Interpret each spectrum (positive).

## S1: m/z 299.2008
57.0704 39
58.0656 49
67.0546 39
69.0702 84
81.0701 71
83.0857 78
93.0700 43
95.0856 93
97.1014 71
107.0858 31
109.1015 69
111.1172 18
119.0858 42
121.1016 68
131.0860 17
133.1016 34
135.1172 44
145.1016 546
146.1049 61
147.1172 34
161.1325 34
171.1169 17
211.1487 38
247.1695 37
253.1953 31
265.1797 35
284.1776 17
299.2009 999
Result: Ion formula C20H27O2+; adduct and structure open. It comes off at 4.6 min.
Assigned peaks: 57.0704 = C4H9+ | 67.0546 = C5H7+ | 69.0702 = C5H9+ | 81.0701 = C6H9+ | 83.0857 = C6H11+ | 93.0700 = C7H9+ | 95.0856 = C7H11+ | 97.1014 = C7H13+ | 107.0858 = C8H11+ loss of C12H16O2 | 109.1015 = C8H13+ loss of C12H14O2 | 119.0858 = C9H11+ loss of C11H16O2 | 121.1016 = C9H13+ loss of C11H14O2 | 133.1016 = C10H13+ loss of C10H14O2 | 135.1172 = C10H15+ loss of C10H12O2 | 145.1016 = C11H13+ loss of C9H14O2 | 147.1172 = C11H15+ loss of C9H12O2 | 161.1325 = C12H17+ loss of C8H10O2 | 211.1487 = C16H19+ loss of C4H8O2 | 247.1695 = C16H23O2+ loss of C4H4 | 253.1953 = C19H25+ loss of CH2O2 | 299.2009 = precursor

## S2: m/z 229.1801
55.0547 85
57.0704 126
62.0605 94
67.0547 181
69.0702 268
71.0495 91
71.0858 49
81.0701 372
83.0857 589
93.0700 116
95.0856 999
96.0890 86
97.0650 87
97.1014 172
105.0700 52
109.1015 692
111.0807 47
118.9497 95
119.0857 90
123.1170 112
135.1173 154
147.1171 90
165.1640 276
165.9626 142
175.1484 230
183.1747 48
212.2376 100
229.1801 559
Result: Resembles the [M+H-H2O]+ spectrum of Dodecanedioic acid (O=C(O)CCCCCCCCCCC(=O)O, m/z 213.1485); the precursor differs by +CH4. That gives C13H25O3+. The formula is firmer than the structure. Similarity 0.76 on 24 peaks. It comes off at 4.5 min.
Assigned peaks: 55.0547 = C4H7+ loss of C9H18O3 | 57.0704 = C4H9+ loss of C9H16O3 | 67.0547 = C5H7+ loss of C8H18O3 | 69.0702 = C5H9+ loss of C8H16O3 | 71.0495 = C4H7O+ loss of C9H18O2 | 71.0858 = C5H11+ loss of C8H14O3 | 81.0701 = C6H9+ loss of C7H16O3 | 83.0857 = C6H11+ loss of C7H14O3 | 93.0700 = C7H9+ loss of C6H16O3 | 95.0856 = C7H11+ loss of C6H14O3 | 97.0650 = C6H9O+ loss of C7H16O2 | 97.1014 = C7H13+ loss of C6H12O3 | 105.0700 = C8H9+ loss of C5H16O3 | 109.1015 = C8H13+ loss of C5H12O3 | 111.0807 = C7H11O+ loss of C6H14O2 | 123.1170 = C9H15+ loss of C4H10O3 | 135.1173 = C10H15+ loss of C3H10O3 | 147.1171 = C11H15+ loss of C2H10O3 | 165.1640 = C12H21+ loss of CH2O2 + H2O | 175.1484 = C13H19+ loss of 3 H2O | 183.1747 = C12H23O+ loss of CH2O2 | 229.1801 = precursor

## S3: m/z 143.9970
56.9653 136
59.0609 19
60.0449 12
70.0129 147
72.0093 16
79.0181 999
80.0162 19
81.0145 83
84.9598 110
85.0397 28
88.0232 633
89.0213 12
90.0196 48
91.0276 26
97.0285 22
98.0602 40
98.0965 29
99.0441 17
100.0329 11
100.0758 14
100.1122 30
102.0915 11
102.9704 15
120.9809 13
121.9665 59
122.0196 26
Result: Unassigned. It comes off at 4.4 min.

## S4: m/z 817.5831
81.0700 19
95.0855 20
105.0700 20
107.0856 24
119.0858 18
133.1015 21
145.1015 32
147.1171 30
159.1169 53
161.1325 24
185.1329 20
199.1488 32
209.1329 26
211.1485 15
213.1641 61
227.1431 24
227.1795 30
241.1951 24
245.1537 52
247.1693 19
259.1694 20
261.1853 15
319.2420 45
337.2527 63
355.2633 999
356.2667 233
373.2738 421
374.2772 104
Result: Ion formula C48H81O10+; adduct and structure open. It comes off at 4.3 min.
Candidates for C24H40O5 [2M+H]+, with the chance of each: cholic acid, CC(CCC(=O)O)C1CCC2C3C(O)CC4CC(O)CCC4(C)C3CC(O)C12C (0.30) | not listed (0.70)
Assigned peaks: 159.1169 = C12H15+ | 213.1641 = C16H21+ | 245.1537 = C16H21O2+ | 319.2420 = C24H31+ | 337.2527 = C24H33O+ | 355.2633 = C24H35O2+ | 373.2738 = C24H37O3+

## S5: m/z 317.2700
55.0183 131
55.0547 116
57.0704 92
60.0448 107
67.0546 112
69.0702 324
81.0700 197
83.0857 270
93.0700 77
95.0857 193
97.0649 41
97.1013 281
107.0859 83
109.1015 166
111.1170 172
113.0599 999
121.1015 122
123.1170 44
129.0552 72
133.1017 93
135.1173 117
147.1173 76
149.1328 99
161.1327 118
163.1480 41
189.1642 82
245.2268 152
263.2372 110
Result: Ion C18H37O4+, likely [M+H]+ of C18H36O4; structure open. It comes off at 4.6 min.
Assigned peaks: 55.0183 = C3H3O+ | 55.0547 = C4H7+ | 57.0704 = C4H9+ | 67.0546 = C5H7+ | 69.0702 = C5H9+ | 81.0700 = C6H9+ | 83.0857 = C6H11+ | 93.0700 = C7H9+ | 95.0857 = C7H11+ | 97.0649 = C6H9O+ | 97.1013 = C7H13+ | 107.0859 = C8H11+ | 109.1015 = C8H13+ | 111.1170 = C8H15+ | 113.0599 = C6H9O2+ | 121.1015 = C9H13+ loss of C9H24O4 | 123.1170 = C9H15+ loss of C9H22O4 | 129.0552 = C6H9O3+ loss of C12H28O | 133.1017 = C10H13+ loss of C8H24O4 | 135.1173 = C10H15+ loss of C8H22O4 | 147.1173 = C11H15+ loss of C7H22O4 | 149.1328 = C11H17+ loss of C7H20O4 | 161.1327 = C12H17+ loss of C6H20O4 | 163.1480 = C12H19+ loss of C6H18O4 | 245.2268 = C18H29+ loss of H8O4 | 263.2372 = C18H31O+ loss of 3 H2O

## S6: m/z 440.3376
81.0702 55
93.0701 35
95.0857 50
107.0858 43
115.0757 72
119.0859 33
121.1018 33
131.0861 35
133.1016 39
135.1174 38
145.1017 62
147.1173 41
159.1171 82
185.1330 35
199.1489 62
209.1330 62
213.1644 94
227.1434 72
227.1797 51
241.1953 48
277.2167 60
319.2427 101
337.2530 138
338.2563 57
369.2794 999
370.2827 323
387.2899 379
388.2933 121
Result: [M+NH4]+ of C25H42O5: Cholic Acid, Methyl Ester, COC(=O)CCC(C)C1CCC2C3C(O)CC4CC(O)CCC4(C)C3CC(O)C12C, or an isomer much like it. Class: Steroids and steroid derivatives. It comes off at 4.9 min.
Candidates for C25H42O5 [M+NH4]+, with the chance of each: Cholic Acid, Methyl Ester, COC(=O)CCC(C)C1CCC2C3C(O)CC4CC(O)CCC4(C)C3CC(O)C12C (0.28) | CC(CC(C)C1CCC2C3C(O)CC4CC(O)CCC4(C)C3CC(O)C12C)C(=O)O (0.06) | COC(=O)CCC(C)C1CC(O)C2C3C(O)CC4CC(O)CCC4(C)C3CCC12C (0.03) | not listed (0.63)
Assigned peaks: 81.0702 = C6H9+ | 95.0857 = C7H11+ | 107.0858 = C8H11+ | 115.0757 = C6H11O2+ | 145.1017 = C11H13+ | 147.1173 = C11H15+ | 159.1171 = C12H15+ | 199.1489 = C15H19+ | 209.1330 = C16H17+ | 213.1644 = C16H21+ | 227.1434 = C16H19O+ | 227.1797 = C17H23+ | 241.1953 = C18H25+ loss of C7H21NO5 | 277.2167 = C18H29O2+ loss of C7H17NO3 | 337.2530 = C24H33O+ loss of CH13NO4 | 369.2794 = C25H37O2+ loss of H9NO3 | 387.2899 = C25H39O3+ loss of 2 H2O + NH3

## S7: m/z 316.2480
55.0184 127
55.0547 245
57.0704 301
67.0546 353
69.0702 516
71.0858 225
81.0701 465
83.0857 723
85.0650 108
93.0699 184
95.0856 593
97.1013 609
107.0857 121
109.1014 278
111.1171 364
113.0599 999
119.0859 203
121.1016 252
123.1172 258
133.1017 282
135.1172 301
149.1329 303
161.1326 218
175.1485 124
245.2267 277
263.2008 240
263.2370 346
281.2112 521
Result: Ion formula C17H34NO4+; adduct and structure open. It comes off at 4.6 min.
Assigned peaks: 55.0184 = C3H3O+ | 55.0547 = C4H7+ | 57.0704 = C4H9+ | 67.0546 = C5H7+ | 69.0702 = C5H9+ | 71.0858 = C5H11+ | 81.0701 = C6H9+ | 83.0857 = C6H11+ | 85.0650 = C5H9O+ | 93.0699 = C7H9+ | 95.0856 = C7H11+ | 97.1013 = C7H13+ | 107.0857 = C8H11+ | 109.1014 = C8H13+ | 111.1171 = C8H15+ | 113.0599 = C6H9O2+ | 119.0859 = C9H11+ loss of C8H23NO4 | 121.1016 = C9H13+ loss of C8H21NO4 | 123.1172 = C9H15+ loss of C8H19NO4 | 133.1017 = C10H13+ loss of C7H21NO4 | 135.1172 = C10H15+ loss of C7H19NO4 | 149.1329 = C11H17+ loss of C6H17NO4 | 161.1326 = C12H17+ loss of C5H17NO4 | 263.2008 = C17H27O2+ loss of 2 H2O + NH3 | 281.2112 = C17H29O3+ loss of H2O + NH3

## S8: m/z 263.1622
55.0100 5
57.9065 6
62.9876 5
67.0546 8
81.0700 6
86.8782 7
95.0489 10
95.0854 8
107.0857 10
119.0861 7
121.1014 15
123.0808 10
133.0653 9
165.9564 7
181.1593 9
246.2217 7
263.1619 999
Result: Ion formula C14H24NaO3+; adduct and structure open. Another ion of the same compound would help confirm this. It comes off at 4.4 min.
Assigned peaks: 67.0546 = C5H7+ loss of C9H17NaO3 | 81.0700 = C6H9+ loss of C8H15NaO3 | 95.0489 = C6H7O+ loss of C8H17NaO2 | 95.0854 = C7H11+ loss of C7H13NaO3 | 107.0857 = C8H11+ loss of C6H13NaO3 | 119.0861 = C9H11+ loss of C5H13NaO3 | 121.1014 = C9H13+ loss of C5H11NaO3 | 123.0808 = C8H11O+ loss of C6H13NaO2 | 133.0653 = C9H9O+ loss of C5H15NaO2 | 181.1593 = C12H21O+ loss of C2H3NaO2 | 263.1619 = precursor

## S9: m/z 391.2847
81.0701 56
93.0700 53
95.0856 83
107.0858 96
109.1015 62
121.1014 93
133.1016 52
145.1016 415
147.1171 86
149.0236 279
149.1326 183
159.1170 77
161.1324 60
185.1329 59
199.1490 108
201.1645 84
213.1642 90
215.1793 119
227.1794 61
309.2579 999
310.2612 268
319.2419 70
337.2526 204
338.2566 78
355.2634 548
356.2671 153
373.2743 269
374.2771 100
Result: 12-Ketolithocholic acid, C24H38O4, [M+H]+, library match (level 2). SMILES CC(CCC(=O)O)C1CCC2C3CCC4CC(O)CCC4(C)C3CC(=O)C12C. It comes off at 4.7 min.
Assigned peaks: 81.0701 = C6H9+ | 93.0700 = C7H9+ | 95.0856 = C7H11+ | 107.0858 = C8H11+ | 109.1015 = C8H13+ | 121.1014 = C9H13+ | 133.1016 = C10H13+ | 145.1016 = C11H13+ | 147.1171 = C11H15+ | 149.1326 = C11H17+ | 159.1170 = C12H15+ | 161.1324 = C12H17+ | 185.1329 = C14H17+ | 199.1490 = C15H19+ loss of C9H20O4 | 201.1645 = C15H21+ loss of C9H18O4 | 213.1642 = C16H21+ loss of C8H18O4 | 215.1793 = C16H23+ loss of C8H16O4 | 227.1794 = C17H23+ loss of C7H16O4 | 309.2579 = C23H33+ loss of CH6O4 | 319.2419 = C24H31+ loss of H8O4 | 337.2526 = C24H33O+ loss of 3 H2O | 355.2634 = C24H35O2+ loss of 2 H2O | 373.2743 = C24H37O3+ loss of H2O

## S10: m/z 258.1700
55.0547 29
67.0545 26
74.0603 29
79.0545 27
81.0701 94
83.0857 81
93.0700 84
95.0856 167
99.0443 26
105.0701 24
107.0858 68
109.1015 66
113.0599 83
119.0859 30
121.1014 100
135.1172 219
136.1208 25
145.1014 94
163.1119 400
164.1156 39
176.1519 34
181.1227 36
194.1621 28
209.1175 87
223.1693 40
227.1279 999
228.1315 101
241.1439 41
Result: Ion C13H24NO4+, likely [M+NH4]+ of C13H20O4; structure open. It comes off at 4.2 min.
Assigned peaks: 81.0701 = C6H9+ loss of C7H15NO4 | 83.0857 = C6H11+ loss of C7H13NO4 | 93.0700 = C7H9+ loss of C6H15NO4 | 95.0856 = C7H11+ loss of C6H13NO4 | 107.0858 = C8H11+ loss of C5H13NO4 | 109.1015 = C8H13+ loss of C5H11NO4 | 113.0599 = C6H9O2+ loss of C7H15NO2 | 121.1014 = C9H13+ loss of C4H11NO4 | 135.1172 = C10H15+ loss of C3H9NO4 | 145.1014 = C11H13+ loss of C2H11NO4 | 163.1119 = C11H15O+ loss of C2H9NO3 | 209.1175 = C12H17O3+ loss of CH7NO | 227.1279 = C12H19O4+ loss of CH5N | 241.1439 = C13H21O4+ loss of NH3

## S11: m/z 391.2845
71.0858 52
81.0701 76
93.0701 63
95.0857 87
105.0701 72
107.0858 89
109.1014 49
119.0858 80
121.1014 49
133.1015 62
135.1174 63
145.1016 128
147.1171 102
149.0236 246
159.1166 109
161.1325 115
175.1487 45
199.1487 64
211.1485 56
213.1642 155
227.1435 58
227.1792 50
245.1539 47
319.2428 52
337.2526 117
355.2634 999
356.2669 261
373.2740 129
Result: [M+H-H2O]+, C24H40O5, C12C(O)CC3CC(O)CCC3(C)C1CC(O)C1(C)C(C(C)CCC(=O)O)CCC21, cholic acid [level 2]. It comes off at 4.3 min.
Assigned peaks: 71.0858 = C5H11+ | 81.0701 = C6H9+ | 93.0701 = C7H9+ | 95.0857 = C7H11+ | 105.0701 = C8H9+ | 107.0858 = C8H11+ | 109.1014 = C8H13+ | 119.0858 = C9H11+ | 121.1014 = C9H13+ | 133.1015 = C10H13+ | 135.1174 = C10H15+ | 145.1016 = C11H13+ | 147.1171 = C11H15+ | 149.0236 = C8H5O3+ | 159.1166 = C12H15+ | 161.1325 = C12H17+ | 175.1487 = C13H19+ | 199.1487 = C15H19+ loss of C9H20O4 | 213.1642 = C16H21+ loss of C8H18O4 | 227.1792 = C17H23+ loss of C7H16O4 | 245.1539 = C16H21O2+ loss of C8H18O2 | 319.2428 = C24H31+ loss of H8O4 | 337.2526 = C24H33O+ loss of 3 H2O | 355.2634 = C24H35O2+ loss of 2 H2O | 373.2740 = C24H37O3+ loss of H2O

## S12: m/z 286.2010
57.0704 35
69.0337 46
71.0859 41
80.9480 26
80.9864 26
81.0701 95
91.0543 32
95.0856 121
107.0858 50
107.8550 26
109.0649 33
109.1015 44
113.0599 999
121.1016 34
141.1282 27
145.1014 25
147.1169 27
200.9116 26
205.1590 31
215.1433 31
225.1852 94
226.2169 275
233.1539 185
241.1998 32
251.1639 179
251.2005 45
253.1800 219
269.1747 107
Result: Ion formula C15H28NO4+; adduct and structure open. It comes off at 4.2 min.
Assigned peaks: 69.0337 = C4H5O+ | 71.0859 = C5H11+ | 81.0701 = C6H9+ | 95.0856 = C7H11+ loss of C8H17NO4 | 107.0858 = C8H11+ loss of C7H17NO4 | 109.1015 = C8H13+ loss of C7H15NO4 | 113.0599 = C6H9O2+ loss of C9H19NO2 | 225.1852 = C14H25O2+ loss of CH3NO2 | 233.1539 = C15H21O2+ loss of 2 H2O + NH3 | 251.1639 = C15H23O3+ loss of H2O + NH3 | 269.1747 = C15H25O4+ loss of NH3

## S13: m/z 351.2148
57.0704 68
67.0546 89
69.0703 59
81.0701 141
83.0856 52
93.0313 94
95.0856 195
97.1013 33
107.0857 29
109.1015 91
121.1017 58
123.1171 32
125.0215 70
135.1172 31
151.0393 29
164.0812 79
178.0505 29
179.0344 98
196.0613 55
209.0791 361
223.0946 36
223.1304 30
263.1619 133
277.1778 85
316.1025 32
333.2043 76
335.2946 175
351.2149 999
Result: Ion C18H32NaO5+, likely [M+Na]+ of C18H32O5; structure open. It comes off at 4.9 min.
Assigned peaks: 57.0704 = C4H9+ | 67.0546 = C5H7+ | 69.0703 = C5H9+ | 81.0701 = C6H9+ | 83.0856 = C6H11+ | 93.0313 = C4H6NaO+ | 95.0856 = C7H11+ | 97.1013 = C7H13+ | 107.0857 = C8H11+ | 109.1015 = C8H13+ | 121.1017 = C9H13+ | 123.1171 = C9H15+ | 125.0215 = C4H6NaO3+ | 135.1172 = C10H15+ | 151.0393 = C8H7O3+ | 209.0791 = C9H14NaO4+ loss of C9H18O | 223.0946 = C10H16NaO4+ loss of C8H16O | 223.1304 = C11H20NaO3+ loss of C7H12O2 | 263.1619 = C14H24NaO3+ loss of C4H8O2 | 277.1778 = C15H26NaO3+ loss of C3H6O2 | 333.2043 = C18H30NaO4+ loss of H2O | 351.2149 = precursor

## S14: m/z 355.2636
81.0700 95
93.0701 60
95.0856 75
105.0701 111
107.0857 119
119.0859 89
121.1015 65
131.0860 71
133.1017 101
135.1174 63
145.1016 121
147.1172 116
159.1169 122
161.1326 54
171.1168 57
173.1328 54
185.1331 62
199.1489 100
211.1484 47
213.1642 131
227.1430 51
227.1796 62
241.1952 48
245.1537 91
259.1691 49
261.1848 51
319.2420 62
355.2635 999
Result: Ion formula C24H35O2+; adduct and structure open. Class: Steroids and steroid derivatives. It comes off at 4.3 min.
Assigned peaks: 81.0700 = C6H9+ | 93.0701 = C7H9+ | 95.0856 = C7H11+ | 105.0701 = C8H9+ | 107.0857 = C8H11+ | 119.0859 = C9H11+ | 121.1015 = C9H13+ | 131.0860 = C10H11+ | 133.1017 = C10H13+ | 135.1174 = C10H15+ | 145.1016 = C11H13+ | 147.1172 = C11H15+ | 159.1169 = C12H15+ loss of C12H20O2 | 161.1326 = C12H17+ loss of C12H18O2 | 171.1168 = C13H15+ loss of C11H20O2 | 173.1328 = C13H17+ loss of C11H18O2 | 185.1331 = C14H17+ loss of C10H18O2 | 199.1489 = C15H19+ loss of C9H16O2 | 211.1484 = C16H19+ loss of C8H16O2 | 213.1642 = C16H21+ loss of C8H14O2 | 227.1430 = C16H19O+ loss of C8H16O | 227.1796 = C17H23+ loss of C7H12O2 | 241.1952 = C18H25+ loss of C6H10O2 | 245.1537 = C16H21O2+ loss of C8H14 | 259.1691 = C17H23O2+ loss of C7H12 | 261.1848 = C17H25O2+ loss of C7H10 | 319.2420 = C24H31+ loss of 2 H2O | 355.2635 = precursor

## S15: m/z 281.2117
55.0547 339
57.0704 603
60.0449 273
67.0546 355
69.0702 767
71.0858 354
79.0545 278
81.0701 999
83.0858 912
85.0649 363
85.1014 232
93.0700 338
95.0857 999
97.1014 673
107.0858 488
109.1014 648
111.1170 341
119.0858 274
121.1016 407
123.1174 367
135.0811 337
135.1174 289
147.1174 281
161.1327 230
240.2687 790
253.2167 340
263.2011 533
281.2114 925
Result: Ion formula C17H29O3+; adduct and structure open. It comes off at 4.9 min.
Assigned peaks: 55.0547 = C4H7+ | 57.0704 = C4H9+ | 67.0546 = C5H7+ | 69.0702 = C5H9+ | 71.0858 = C5H11+ | 79.0545 = C6H7+ | 81.0701 = C6H9+ | 83.0858 = C6H11+ loss of C11H18O3 | 85.0649 = C5H9O+ loss of C12H20O2 | 85.1014 = C6H13+ loss of C11H16O3 | 93.0700 = C7H9+ loss of C10H20O3 | 95.0857 = C7H11+ loss of C10H18O3 | 97.1014 = C7H13+ loss of C10H16O3 | 107.0858 = C8H11+ loss of C9H18O3 | 109.1014 = C8H13+ loss of C9H16O3 | 111.1170 = C8H15+ loss of C9H14O3 | 119.0858 = C9H11+ loss of C8H18O3 | 121.1016 = C9H13+ loss of C8H16O3 | 123.1174 = C9H15+ loss of C8H14O3 | 135.0811 = C9H11O+ loss of C8H18O2 | 135.1174 = C10H15+ loss of C7H14O3 | 147.1174 = C11H15+ loss of C6H14O3 | 161.1327 = C12H17+ loss of C5H12O3 | 253.2167 = C16H29O2+ loss of CO | 263.2011 = C17H27O2+ loss of H2O | 281.2114 = precursor

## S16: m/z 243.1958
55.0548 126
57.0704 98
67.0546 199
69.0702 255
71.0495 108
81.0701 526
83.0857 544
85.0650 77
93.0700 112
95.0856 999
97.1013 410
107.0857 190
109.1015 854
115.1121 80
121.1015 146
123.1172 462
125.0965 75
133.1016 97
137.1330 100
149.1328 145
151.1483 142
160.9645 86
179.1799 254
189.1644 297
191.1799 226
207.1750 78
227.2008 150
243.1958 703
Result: Level 3: related to the [M+H-H2O]+ ion of Brassylic acid, O=C(O)CCCCCCCCCCCC(=O)O, with +CH4 (+16.0313 Da). Ion formula C14H27O3+. The link is tentative. It comes off at 4.8 min.
Assigned peaks: 81.0701 = C6H9+ loss of C8H18O3 | 83.0857 = C6H11+ loss of C8H16O3 | 85.0650 = C5H9O+ loss of C9H18O2 | 93.0700 = C7H9+ loss of C7H18O3 | 95.0856 = C7H11+ loss of C7H16O3 | 97.1013 = C7H13+ loss of C7H14O3 | 107.0857 = C8H11+ loss of C6H16O3 | 109.1015 = C8H13+ loss of C6H14O3 | 115.1121 = C7H15O+ loss of C7H12O2 | 121.1015 = C9H13+ loss of C5H14O3 | 123.1172 = C9H15+ loss of C5H12O3 | 125.0965 = C8H13O+ loss of C6H14O2 | 133.1016 = C10H13+ loss of C4H14O3 | 137.1330 = C10H17+ loss of C4H10O3 | 149.1328 = C11H17+ loss of C3H10O3 | 151.1483 = C11H19+ loss of C3H8O3 | 179.1799 = C13H23+ loss of CH2O2 + H2O | 189.1644 = C14H21+ loss of 3 H2O | 207.1750 = C14H23O+ loss of 2 H2O | 243.1958 = precursor

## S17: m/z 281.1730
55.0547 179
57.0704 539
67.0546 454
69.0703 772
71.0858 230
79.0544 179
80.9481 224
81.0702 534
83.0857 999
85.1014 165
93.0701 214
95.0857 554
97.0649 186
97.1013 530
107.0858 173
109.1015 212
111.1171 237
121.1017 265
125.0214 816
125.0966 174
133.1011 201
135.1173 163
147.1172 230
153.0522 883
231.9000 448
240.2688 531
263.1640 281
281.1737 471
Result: Ion formula C14H26NaO4+; adduct and structure open. Another ion of the same compound would help confirm this. It comes off at 4.5 min.
Assigned peaks: 55.0547 = C4H7+ | 57.0704 = C4H9+ | 67.0546 = C5H7+ | 69.0703 = C5H9+ | 71.0858 = C5H11+ | 79.0544 = C6H7+ | 81.0702 = C6H9+ | 83.0857 = C6H11+ loss of C8H15NaO4 | 85.1014 = C6H13+ loss of C8H13NaO4 | 93.0701 = C7H9+ loss of C7H17NaO4 | 95.0857 = C7H11+ loss of C7H15NaO4 | 97.0649 = C6H9O+ loss of C8H17NaO3 | 97.1013 = C7H13+ loss of C7H13NaO4 | 107.0858 = C8H11+ loss of C6H15NaO4 | 109.1015 = C8H13+ loss of C6H13NaO4 | 111.1171 = C8H15+ loss of C6H11NaO4 | 121.1017 = C9H13+ loss of C5H13NaO4 | 125.0214 = C4H6NaO3+ loss of C10H20O | 125.0966 = C8H13O+ loss of C6H13NaO3 | 133.1011 = C10H13+ loss of C4H13NaO4 | 135.1173 = C10H15+ loss of C4H11NaO4 | 147.1172 = C11H15+ loss of C3H11NaO4 | 153.0522 = C6H10NaO3+ loss of C8H16O | 281.1737 = precursor

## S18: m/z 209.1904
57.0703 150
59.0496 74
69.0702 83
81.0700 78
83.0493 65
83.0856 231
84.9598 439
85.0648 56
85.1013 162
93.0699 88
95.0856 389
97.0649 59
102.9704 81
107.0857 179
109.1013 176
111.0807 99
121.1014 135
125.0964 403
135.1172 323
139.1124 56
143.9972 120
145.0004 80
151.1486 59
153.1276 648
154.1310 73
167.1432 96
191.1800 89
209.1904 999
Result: Ion formula C14H25O+; adduct and structure open. It comes off at 4.6 min.
Candidates for C14H26O2 [M+H-H2O]+, with the chance of each: 2,4,7,9-Tetramethyl-5-decyne-4,7-diol, CC(C)CC(C)(O)C#CC(C)(O)CC(C)C (0.30) | not listed (0.70)
Assigned peaks: 57.0703 = C4H9+ loss of C10H16O | 59.0496 = C3H7O+ loss of C11H18 | 69.0702 = C5H9+ loss of C9H16O | 81.0700 = C6H9+ loss of C8H16O | 83.0493 = C5H7O+ loss of C9H18 | 83.0856 = C6H11+ loss of C8H14O | 85.0648 = C5H9O+ loss of C9H16 | 85.1013 = C6H13+ loss of C8H12O | 93.0699 = C7H9+ loss of C7H16O | 95.0856 = C7H11+ loss of C7H14O | 97.0649 = C6H9O+ loss of C8H16 | 107.0857 = C8H11+ loss of C6H14O | 109.1013 = C8H13+ loss of C6H12O | 111.0807 = C7H11O+ loss of C7H14 | 121.1014 = C9H13+ loss of C5H12O | 125.0964 = C8H13O+ loss of C6H12 | 135.1172 = C10H15+ loss of C4H10O | 139.1124 = C9H15O+ loss of C5H10 | 151.1486 = C11H19+ loss of C3H6O | 153.1276 = C10H17O+ loss of C4H8 | 167.1432 = C11H19O+ loss of C3H6 | 191.1800 = C14H23+ loss of H2O | 209.1904 = precursor

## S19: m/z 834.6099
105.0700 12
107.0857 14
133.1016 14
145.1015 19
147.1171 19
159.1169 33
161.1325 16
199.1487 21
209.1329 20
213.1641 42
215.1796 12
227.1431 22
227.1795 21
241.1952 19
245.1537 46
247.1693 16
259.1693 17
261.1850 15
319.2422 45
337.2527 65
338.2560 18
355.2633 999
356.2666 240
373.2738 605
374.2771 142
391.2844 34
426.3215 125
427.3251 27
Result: Ion formula C48H84NO10+; adduct and structure open. It comes off at 4.3 min.
Assigned peaks: 213.1641 = C16H21+ | 245.1537 = C16H21O2+ | 319.2422 = C24H31+ | 337.2527 = C24H33O+ | 355.2633 = C24H35O2+ | 373.2738 = C24H37O3+ | 426.3215 = C24H44NO5+

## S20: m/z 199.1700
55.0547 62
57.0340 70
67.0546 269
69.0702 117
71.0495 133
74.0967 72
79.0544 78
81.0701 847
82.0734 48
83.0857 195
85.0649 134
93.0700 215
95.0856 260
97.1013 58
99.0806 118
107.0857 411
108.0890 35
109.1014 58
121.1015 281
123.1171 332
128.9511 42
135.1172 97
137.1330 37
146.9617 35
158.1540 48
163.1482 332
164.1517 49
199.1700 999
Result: Ion formula C12H23O2+; adduct and structure open. It comes off at 4.2 min.
Assigned peaks: 55.0547 = C4H7+ loss of C8H16O2 | 57.0340 = C3H5O+ loss of C9H18O | 67.0546 = C5H7+ loss of C7H16O2 | 69.0702 = C5H9+ loss of C7H14O2 | 71.0495 = C4H7O+ loss of C8H16O | 79.0544 = C6H7+ loss of C6H16O2 | 81.0701 = C6H9+ loss of C6H14O2 | 83.0857 = C6H11+ loss of C6H12O2 | 85.0649 = C5H9O+ loss of C7H14O | 93.0700 = C7H9+ loss of C5H14O2 | 95.0856 = C7H11+ loss of C5H12O2 | 97.1013 = C7H13+ loss of C5H10O2 | 99.0806 = C6H11O+ loss of C6H12O | 107.0857 = C8H11+ loss of C4H12O2 | 109.1014 = C8H13+ loss of C4H10O2 | 121.1015 = C9H13+ loss of C3H10O2 | 123.1171 = C9H15+ loss of C3H8O2 | 135.1172 = C10H15+ loss of C2H8O2 | 137.1330 = C10H17+ loss of C2H6O2 | 163.1482 = C12H19+ loss of 2 H2O | 199.1700 = precursor

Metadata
Source: Mus musculus
Instrument: Q Exactive
Sample: material: blood plasma; time: 10 weeks
Study: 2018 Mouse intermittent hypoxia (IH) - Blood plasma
